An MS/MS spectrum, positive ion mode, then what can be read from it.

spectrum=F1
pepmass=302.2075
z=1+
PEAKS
114.0915 <100.0> = C6H12NO+
302.2073 <74.5> = precursor
110.0714 <49.2> = C5H8N3+
143.1181 <14.5> = C7H15N2O+
158.0812 <10.9> = C7H12NO3+
72.0810 <10.2> = C4H10N+
159.0764 <10.1> = C6H11N2O3+
115.0948 <6.7>
187.0716 <6.5> = C7H11N2O4+
86.0965 <6.4> = C5H12N+
84.0809 <5.9> = C5H10N+
141.0661 <5.5> = C6H9N2O2+
285.1343 <5.4>
118.0863 <5.3> = C5H12NO2+
172.0968 <4.2> = C8H14NO3+
116.0707 <4.1> = C5H10NO2+
156.0768 <4.0> = C6H10N3O2+
158.0920 <3.9>
140.0345 <3.8>
86.0601 <3.5>
70.0654 <3.5>
202.1916 <3.5>
285.1808 <3.2>
171.1128 <3.0>
185.1651 <2.8>
129.1025 <2.7>
284.1968 <2.7>
257.1393 <2.6>
C14H28N3O4+; most likely C14H27N3O4 as [M+H]+. No structure assigned. Estimated probability 0.98. tR 0.4 min.

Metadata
Organism or sample type: Homo sapiens
Mass spectrometer: Q Exactive
Study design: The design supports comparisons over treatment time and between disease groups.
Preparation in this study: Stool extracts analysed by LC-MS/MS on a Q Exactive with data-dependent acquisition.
Clinical group: inflammatory bowel disease
Time: week 1
Material: feces
Study: Untargeted Metabolomics Samples UCSD
MassIVE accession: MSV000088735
